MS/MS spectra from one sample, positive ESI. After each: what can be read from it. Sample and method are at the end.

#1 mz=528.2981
1) 156.0325 = 100.0 [C3H10NO4S+]
2) 337.2511 = 26.1 [C24H33O+]
3) 138.0213 = 18.1
4) 492.2751 = 18.0 [C27H42NO5S+ loss of 2 H2O]
5) 319.2400 = 10.1 [C24H31+]
6) 462.2668 = 9.6 [C26H40NO4S+ loss of CH6O3]
7) 510.2856 = 8.0 [C27H44NO6S+ loss of H2O]
8) 338.2563 = 7.0
9) 227.1421 = 6.2 [C16H19O+]
10) 355.2633 = 5.9 [C24H35O2+]
11) 238.0726 = 5.7 [C8H16NO5S+]
12) 493.2809 = 5.2
13) 209.1318 = 3.6 [C16H17+]
14) 227.1799 = 3.6
15) 199.1484 = 3.5 [C15H19+]
16) 213.1613 = 3.3
17) 320.2460 = 3.1
18) 157.0345 = 3.0
-> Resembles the [M+H-H2O]+ spectrum of taurohyocholic acid (CC(CCC(=O)NCCS(=O)(=O)O)C1CCC2C3C(O)C(O)C4CC(O)CCC4(C)C3CCC12C, m/z 498.2884); the precursor differs by +CH2O. That gives C27H46NO7S+. The scaffold is a hypothesis. RT = 238 s

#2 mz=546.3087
1) 156.0320 = 100.0 [C3H10NO4S+]
2) 337.2504 = 72.8 [C24H33O+]
3) 492.2761 = 58.4 [C27H42NO5S+ loss of 3 H2O]
4) 319.2431 = 28.1 [C21H35S+]
5) 227.1413 = 25.0 [C16H19O+]
6) 209.1332 = 20.2
7) 238.0736 = 16.7 [C8H16NO5S+]
8) 138.0218 = 16.4
9) 338.2541 = 16.3
10) 493.2774 = 15.8
11) 213.1645 = 14.9
12) 227.1769 = 9.2
13) 199.1488 = 9.0
14) 494.2787 = 6.5
15) 145.1013 = 5.9 [C11H13+]
16) 320.2435 = 5.8
17) 225.1643 = 5.6
18) 510.2906 = 5.6
-> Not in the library, but it fragments like Cys-CA (CC(CCC(=O)NC(CS)C(=O)O)C1CCC2C3C(O)CC4CC(O)CCC4(C)C3CC(O)C12C) offset by +34.0055 = +H2O2. So [M+H]+ of C27H47NO8S. Suggests two hydroxyls across a double bond. RT = 239 s

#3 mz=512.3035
1) 156.0322 = 100.0 [C3H10NO4S+]
2) 201.1635 = 24.7 [C15H21+]
3) 494.2907 = 24.7 [C27H44NO5S+ loss of H2O]
4) 339.2663 = 22.8 [C24H35O+]
5) 138.0212 = 20.4 [C3H8NO3S+]
6) 215.1786 = 17.6 [C16H23+]
7) 321.2562 = 13.7 [C24H33+]
8) 238.0748 = 13.2
9) 161.1331 = 9.1
10) 175.1473 = 8.7 [C13H19+]
11) 177.1271 = 8.0 [C12H17O+]
12) 495.2966 = 6.5
13) 340.2725 = 5.9
14) 229.1583 = 5.4 [C16H21O+]
15) 133.1005 = 5.4 [C10H13+]
16) 135.1153 = 5.3
17) 187.1472 = 5.0 [C14H19+]
18) 147.1172 = 5.0 [C11H15+]
-> Level 3: related to the [M+H-H2O]+ ion of a known compound, CC(CCC(=O)NC(CCS(=O)(=O)O)C(=O)O)C1CCC2C3C(O)CC4CC(O)CCC4(C)C3CCC12C, with -CO (-27.9949 Da). That gives C27H46NO6S+. RT = 243 s

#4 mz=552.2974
1) 178.0133 = 100.0
2) 516.2754 = 39.4
3) 498.2650 = 15.4
4) 412.2159 = 12.5
5) 517.2734 = 11.7
6) 160.0040 = 10.9 [C3H7NNaO3S+]
7) 534.2813 = 10.7 [C27H45NNaO6S+ loss of H2O]
8) 532.2318 = 8.7
9) 348.2554 = 7.1
10) 156.0343 = 6.5
11) 550.2575 = 6.4
12) 179.0114 = 5.8
13) 533.2469 = 5.2
14) 494.2958 = 4.5
15) 180.0104 = 4.5
16) 499.2674 = 4.3
17) 413.2196 = 4.0
18) 535.2859 = 3.9
-> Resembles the [M+Na]+ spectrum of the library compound (CC(CCC(=O)NC(CCS(=O)(=O)O)C(=O)O)C1CCC2C3C(O)CC4CC(O)CCC4(C)C3CCC12C, m/z 580.2915); the precursor differs by -CO. Formula C27H47NO7S, [M+Na]+. Treat the relationship as a lead only. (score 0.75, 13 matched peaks). RT = 250 s

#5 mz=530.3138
1) 156.0328 = 100.0 [C3H10NO4S+]
2) 494.2919 = 42.6 [C27H44NO5S+ loss of 2 H2O]
3) 339.2691 = 24.1 [C21H39OS+]
4) 201.1616 = 21.0
5) 215.1799 = 20.6
6) 238.0728 = 17.4 [C8H16NO5S+]
7) 138.0223 = 13.2 [C3H8NO3S+]
8) 175.1479 = 11.2 [C13H19+]
9) 495.3000 = 10.9 [C27H45NO5S+•]
10) 321.2592 = 9.4 [C21H37S+]
11) 340.2692 = 8.2
12) 161.1318 = 7.5 [C12H17+]
13) 189.1622 = 6.8 [C14H21+]
14) 159.1174 = 6.1
15) 177.1278 = 6.1
16) 149.1300 = 5.7
17) 189.1276 = 5.6 [C13H17O+]
18) 147.1199 = 5.3 [C8H19S+]
-> C27H48NO7S+; most likely C27H47NO7S as [M+H]+. No structure assigned. Class: Steroids and steroid derivatives. Estimated probability 0.99. RT = 307 s.
Chance of each structure for C27H47NO7S [M+H]+: CC(CCC(=O)NC(CO)CS(=O)(=O)O)C1CCC2C3CCC4CC(O)CCC4(C)C3CC(O)C12C 0.13 | CC(CCC(=O)NC(CO)CS(=O)(=O)O)C1CCC2C3C(O)CC4CC(O)CCC4(C)C3CCC12C (in silico) 0.10 | CC(CCC(=O)NCC(O)CS(=O)(=O)O)C1CCC2C3C(O)CC4CC(O)CCC4(C)C3CCC12C (in silico) 0.04 | not listed 0.73

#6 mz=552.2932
1) 178.0135 = 100.0
2) 516.2733 = 29.9
3) 148.0034 = 16.6 [C2H7NNaO3S+]
4) 534.2881 = 15.5
5) 498.2595 = 13.4
6) 160.0039 = 9.3 [C3H7NNaO3S+]
7) 514.2975 = 8.9
8) 499.2764 = 8.7
9) 535.2809 = 7.8
10) 517.2853 = 7.2
11) 486.2608 = 6.3
12) 518.2736 = 5.8
13) 475.3424 = 5.7
14) 487.2757 = 5.4
15) 179.0096 = 5.0
16) 549.3719 = 3.9
17) 486.2021 = 3.8
18) 473.3260 = 3.7
-> C27H47NNaO7S+; most likely C27H47NO7S as [M+Na]+. No structure assigned. Class: Steroids and steroid derivatives. Estimated probability 0.92. RT = 315 s.
Chance of each structure for C27H47NO7S [M+Na]+: CC(CCC(=O)NC(CO)CS(=O)(=O)O)C1CCC2C3CCC4CC(O)CCC4(C)C3CC(O)C12C 0.20 | CC(CCC(=O)NC(CO)CS(=O)(=O)O)C1CCC2C3C(O)CC4CC(O)CCC4(C)C3CCC12C (in silico) 0.11 | not listed 0.69

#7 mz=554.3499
1) 518.3296 = 100.0 [C30H48NO4S+ loss of 2 H2O]
2) 262.1113 = 99.9
3) 201.1645 = 97.0
4) 337.2890 = 75.6 [C25H37+]
5) 255.2093 = 73.9 [C19H27+]
6) 215.1795 = 73.0 [C16H23+]
7) 126.0220 = 51.2 [C2H8NO3S+]
8) 283.2398 = 49.8 [C21H31+]
9) 393.3113 = 47.1
10) 519.3309 = 46.7
11) 520.3361 = 43.3
12) 175.1474 = 43.1 [C13H19+]
13) 187.1486 = 41.0
14) 264.1262 = 40.7 [C11H22NO4S+]
15) 161.1334 = 38.7
16) 173.1310 = 38.7 [C13H17+]
17) 189.1622 = 36.3 [C14H21+]
18) 178.0131 = 35.1
-> The ion is C30H52NO6S+. Class: Steroids and steroid derivatives. Estimated probability 0.96. RT = 328 s

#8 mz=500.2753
1) 359.2575 = 100.0 [C23H35O3+]
2) 328.2614 = 48.7 [C22H34NO+]
3) 201.1614 = 46.2
4) 131.0875 = 45.8
5) 145.0979 = 38.9
6) 159.1146 = 38.2
7) 464.2782 = 37.7
8) 126.0201 = 32.0
9) 360.2621 = 30.2
10) 133.1004 = 29.8 [C10H13+]
11) 119.0847 = 29.8 [C9H11+]
12) 339.2696 = 26.1
13) 121.1004 = 25.9 [C9H13+]
14) 215.1759 = 25.6
15) 117.0687 = 22.8 [C9H9+]
16) 98.9824 = 21.6
17) 149.1335 = 20.3
18) 187.1518 = 19.9
-> LPE 20:5, C25H42NO7P, [M+H]+; lysophosphatidylethanolamine by its class-specific fragments. RT = 331 s

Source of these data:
Source given for the study: animalia
Acquired on: maXis
Preparation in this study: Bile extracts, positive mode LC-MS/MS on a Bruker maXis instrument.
Method: positive mode LC-MS/MS, maXis
Material: bile
Study: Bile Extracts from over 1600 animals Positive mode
